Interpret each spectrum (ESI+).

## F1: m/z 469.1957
strong (>30%): 296.0908 [C17H14NO4+ (loss of C8H15NO3)] 451.1850 [C25H27N2O6+ (loss of H2O)]
medium (5-30%): 180.1015 [C10H14NO2+] 272.0911 [C15H14NO4+ (loss of C10H15NO3)] 297.0942 338.1012 [C19H16NO5+ (loss of C6H13NO2)] 406.1635 [C24H24NO5+ (loss of CH5NO2)] 452.1881 469.1955 [precursor]
weak (<5%): 156.1015 273.0943 390.1688 433.1747 434.1582
Best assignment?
C25H29N2O7+; most likely C25H28N2O7 as [M+H]+. No structure assigned. Confidence 0.90. RT = 5.2 min

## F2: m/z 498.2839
strong (>30%): 147.1164 [C11H15+] 156.1016 [C8H14NO2+] 185.1321 [C14H17+] 260.1640 [C16H22NO2+] 340.2261 [C22H30NO2+ (loss of C7H10O4)] 498.2868 [precursor]
medium (5-30%): 81.0697 [C6H9+] 86.0962 [C5H12N+] 95.0854 [C7H11+] 107.0853 [C8H11+] 123.0438 [C7H7O2+] 133.1010 [C10H13+] 145.1009 [C11H13+] 157.1009 [C12H13+] 159.1164 [C12H15+] 168.1016 [C9H14NO2+] 173.1321 [C13H17+] 182.1173 [C10H16NO2+] 194.1173 [C11H16NO2+] 196.1331 [C11H18NO2+] 201.0907 [C13H13O2+] 217.1219 [C14H17O2+] 219.1008 [C13H15O3+] 221.1158 [C13H17O3+] 234.1484 [C14H20NO2+] 246.1483 [C15H20NO2+] 278.1744 [C16H24NO3+] 287.1638 [C18H23O3+] 307.1683 [C21H23O2+ (loss of C8H17NO4)] 325.1787 [C21H25O3+ (loss of C8H15NO3)] 338.2107 [C22H28NO2+ (loss of C7H12O4)] 341.2296 352.2262 [C23H30NO2+ (loss of C6H10O4)] 358.2366 [C22H32NO3+ (loss of C7H8O3)] 462.2636 [C29H36NO4+ (loss of 2 H2O)] 480.2748 [C29H38NO5+ (loss of H2O)]
What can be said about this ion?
Ion formula C29H40NO6+; adduct and structure open. Confidence 0.98. RT = 5.2 min

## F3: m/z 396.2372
strong (>30%): 87.0439 [C4H7O2+] 95.0853 [C7H11+] 105.0696 [C8H9+] 119.0853 [C9H11+] 159.1164 [C12H15+] 161.1322 [C12H17+] 175.1478 [C13H19+] 203.1426 [C14H19O+ (loss of C7H15NO5)] 221.1530 [C14H21O2+ (loss of C7H13NO4)] 229.1582 [C16H21O+ (loss of C5H13NO5)] 259.0595 271.0595 297.1842 [C20H25O2+ (loss of CH9NO4)] 315.1946 [C20H27O3+ (loss of CH7NO3)] 325.1785 [C21H25O3+ (loss of H9NO3)] 343.1892 [C21H27O4+ (loss of 2 H2O + NH3)] 360.0853 361.2002 [C21H29O5+ (loss of H2O + NH3)] 378.0957
medium (5-30%): 81.0697 [C6H9+] 107.0853 [C8H11+] 109.1010 [C8H13+] 115.0387 [C5H7O3+] 121.0646 [C8H9O+] 121.1009 [C9H13+] 133.1010 [C10H13+] 145.1009 [C11H13+] 147.1164 [C11H15+] 164.0701 [C9H10NO2+] 185.1322 [C14H17+] 208.0964 [C11H14NO3+ (loss of C10H20O3)] 247.1686 [C16H23O2+ (loss of C5H11NO4)] 282.1842 [C19H24NO+ (loss of C2H10O5)] 287.1996 [C19H27O2+ (loss of C2H7NO4)] 307.1689 [C21H23O2+ (loss of H11NO4)] 379.2103 [C21H31O6+ (loss of NH3)]
What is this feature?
Ion formula C21H34NO6+; adduct and structure open. Confidence 1.00. RT = 5.2 min

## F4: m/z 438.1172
strong (>30%): 420.1068 [C23H18NO7+ (loss of H2O)] 438.1201 [precursor]
medium (5-30%): 81.0697 [C6H9+] 95.0490 [C6H7O+] 121.0646 [C8H9O+] 127.0388 [C6H7O3+] 133.1009 [C10H13+] 147.1165 189.1633 334.0699 [C19H12NO5+ (loss of C4H8O3)] 360.0857 [C21H14NO5+ (loss of C2H6O3)] 361.0927 377.0883 392.1123 [C22H18NO6+ (loss of CH2O2)] 394.1979 421.1104
weak (<5%): 93.0698 [C7H9+] 95.0854 [C7H11+] 105.0697 [C8H9+] 107.0854 [C8H11+] 109.0646 109.1010 119.0853 [C9H11+] 121.1009 123.1165 131.0852 135.1166 145.1010 [C11H13+] 157.0493 159.1164 173.1320 210.0369 306.0753 332.0914 364.1168 [C21H18NO5+ (loss of C2H2O3)] 395.2010
Best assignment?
C23H20NO8+; most likely C23H19NO8 as [M+H]+. No structure assigned. Confidence 0.93. RT = 5.3 min

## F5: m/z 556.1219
strong (>30%): 538.1122 [C30H20NO9+ (loss of H2O)]
medium (5-30%): 294.0755 [C17H12NO4+] 451.1028 [C24H19O9+ (loss of C6H3NO)] 466.1279 [C28H20NO6+ (loss of C2H2O4)] 476.1120 [C29H18NO6+ (loss of CH4O4)] 479.0988 492.1071 [C29H18NO7+ (loss of CH2O2 + H2O)] 494.1221 [C29H20NO7+ (loss of CH2O3)] 495.0894 510.1169 [C29H20NO8+ (loss of CH2O2)] 512.1330 [C29H22NO8+ (loss of CO2)] 520.1019 [C30H18NO8+ (loss of 2 H2O)] 537.2644 539.1150 556.1227 [precursor]
weak (<5%): 207.0648 [C11H11O4+] 235.0596 [C12H11O5+] 277.0888 292.0602 310.1066 320.0544 338.0652 433.0925 434.1014 448.1190 453.2425 461.0870 464.1157 493.1106 497.1091 505.0770 511.1223 513.1351 521.1353 523.0897 538.2631
Which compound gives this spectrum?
Ion formula C30H22NO10+; adduct and structure open. Confidence 0.99. RT = 5.4 min

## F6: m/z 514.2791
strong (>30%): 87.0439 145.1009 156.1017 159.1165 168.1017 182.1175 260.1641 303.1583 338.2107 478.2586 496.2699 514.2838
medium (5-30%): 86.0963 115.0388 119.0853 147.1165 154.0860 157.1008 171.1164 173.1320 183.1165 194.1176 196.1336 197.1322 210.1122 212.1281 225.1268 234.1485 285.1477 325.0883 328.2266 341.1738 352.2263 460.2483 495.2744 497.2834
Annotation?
Unassigned. RT = 5.4 min

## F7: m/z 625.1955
strong (>30%): 293.0916 336.0970 [C18H14N3O4+] 382.1027 406.0843 452.0904 561.1903 608.0621 625.1954 [precursor]
medium (5-30%): 180.1016 [C10H14NO2+] 273.0736 [C8H10FN6O4+] 294.0977 323.0852 325.0601 327.0802 343.0750 347.0424 351.0793 364.0908 383.1060 393.0894 399.1769 407.0897 424.0950 426.1125 470.1009 488.1633 504.1576 506.1730 544.1559 [C26H22N7O7+ (loss of C2H5F2N)] 546.1599 562.1899 [C26H26N8O7+•] 564.0745 574.2029 579.1890 [C27H25F2N8O5+ (loss of CH2O2)] 580.0694 607.1866 [C28H25F2N8O6+ (loss of H2O)]
Identity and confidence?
Formula C28H26F2N8O7 ([M+H]+), rings plus double bonds: 19. No structure assigned. RT = 5.5 min

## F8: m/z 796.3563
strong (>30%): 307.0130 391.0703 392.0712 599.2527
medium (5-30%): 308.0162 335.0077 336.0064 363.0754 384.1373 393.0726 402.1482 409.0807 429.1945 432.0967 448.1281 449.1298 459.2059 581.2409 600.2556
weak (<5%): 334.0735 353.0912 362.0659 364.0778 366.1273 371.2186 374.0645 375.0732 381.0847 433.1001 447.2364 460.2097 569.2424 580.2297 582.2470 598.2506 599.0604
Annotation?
No annotation. RT = 5.5 min

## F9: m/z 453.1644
strong (>30%): 298.0702 [C16H12NO5+ (loss of C8H13NO2)] 453.1643 [precursor]
medium (5-30%): 111.0802 [C7H11O+] 180.1016 [C10H14NO2+] 272.0548 [C14H10NO5+ (loss of C10H15NO2)] 274.0705 [C14H12NO5+ (loss of C10H13NO2)] 299.0735 408.1432 [C23H22NO6+ (loss of CH3NO)] 411.2130 436.1381 [C24H22NO7+ (loss of NH3)]
weak (<5%): 55.0181 108.0806 138.1274 152.1068 156.1017 [C8H14NO2+] 244.0600 [C13H10NO4+] 257.0439 271.1661 273.0605 310.0714 324.0849 352.0773 380.1489 [C22H22NO5+ (loss of C2H3NO2)] 396.0936 409.1452 409.1791 412.2155 425.1697 [C23H25N2O6+ (loss of CO)] 434.1227 437.1414
Annotation?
Ion formula C24H25N2O7+; adduct and structure open. Confidence 0.93. RT = 5.6 min

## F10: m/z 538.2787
strong (>30%): 135.0802 [C9H11O+] 191.1063 [C12H15O2+] 198.1121 [C10H16NO3+]
medium (5-30%): 153.0906 [C9H13O2+] 161.0958 [C11H13O+] 173.0957 [C12H13O+] 192.1096 199.1155 538.2787 [precursor]
weak (<5%): 107.0489 [C7H7O+] 125.0596 133.0646 139.0385 142.0497 180.1013 181.0855 [C10H13O3+] 267.1373 380.2185 520.2644
Which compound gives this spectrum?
The ion is best explained as C31H40NO7+. RT = 5.7 min

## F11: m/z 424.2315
strong (>30%): 95.0853 [C7H11+] 120.0441 173.1322 [C13H17+] 205.0467 229.1559 243.1357 329.1737 [C20H25O4+ (loss of C2H9NO3)] 357.1685 [C21H25O5+ (loss of CH9NO2)] 383.2182
medium (5-30%): 69.0698 [C5H9+] 81.0697 [C6H9+] 85.0282 [C4H5O2+] 107.0853 [C8H11+] 109.1010 [C8H13+] 119.0853 [C9H11+] 121.1010 [C9H13+] 133.1009 [C10H13+] 135.1166 [C10H15+] 138.0547 145.1008 [C11H13+] 147.1165 [C11H15+] 157.1011 [C12H13+] 159.1165 [C12H15+] 171.1165 [C13H15+] 177.0519 187.1478 [C14H19+] 199.1475 [C15H19+] 201.1271 [C14H17O+] 215.1425 [C15H19O+] 283.1685 [C19H23O2+ (loss of C3H11NO5)] 287.0541 311.1631 [C20H23O3+ (loss of C2H11NO4)] 339.1581 [C21H23O4+ (loss of CH11NO3)] 358.1722 375.1788 [C21H27O6+ (loss of CH7NO)] 407.2562
Annotation?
Ion formula C22H34NO7+; adduct and structure open. Confidence 0.98. RT = 5.7 min

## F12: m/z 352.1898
strong (>30%): 266.1170 [C17H16NO2+ (loss of C5H10O)] 284.1274 [C17H18NO3+ (loss of C5H8)] 352.1896 [precursor]
medium (5-30%): 67.0542 [C5H7+] 79.0541 [C6H7+] 81.0697 [C6H9+] 93.0697 [C7H9+] 95.0854 [C7H11+] 105.0697 [C8H9+] 107.0853 [C8H11+] 109.1010 [C8H13+] 119.0853 [C9H11+] 121.1008 [C9H13+] 123.1164 [C9H15+] 131.0853 [C10H11+] 133.1009 [C10H13+] 135.1165 [C10H15+] 145.1009 [C11H13+] 147.1165 [C11H15+] 149.1322 [C11H17+] 159.1164 [C12H15+ (loss of C10H11NO3)] 161.1320 [C12H17+ (loss of C10H9NO3)] 173.1321 [C13H17+ (loss of C9H9NO3)] 185.1531 187.1114 [C13H15O+ (loss of C9H11NO2)] 187.1476 [C14H19+ (loss of C8H7NO3)] 215.1426 [C15H19O+ (loss of C7H7NO2)] 222.1273 [C16H16N+ (loss of C6H10O3)] 224.1063 [C15H14NO+ (loss of C7H12O2)] 238.1221 [C16H16NO+ (loss of C6H10O2)] 240.1014 [C15H14NO2+ (loss of C7H12O)] 258.1119 [C15H16NO3+ (loss of C7H10)] 259.2051 261.2206 285.1308 334.1788 [C22H24NO2+ (loss of H2O)]
Best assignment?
Tentative composition C22H26NO3+. Confidence 0.76. RT = 5.8 min

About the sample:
Sample origin: Alternaria
Instrument: Q Exactive
Time: 3 weeks
Method: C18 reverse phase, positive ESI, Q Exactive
Extract: ethyl acetate
Material: fungal culture extract
Dataset: Chemical and Genetic Fungal Diversity
Keywords: LCMS, ALTERNARIA
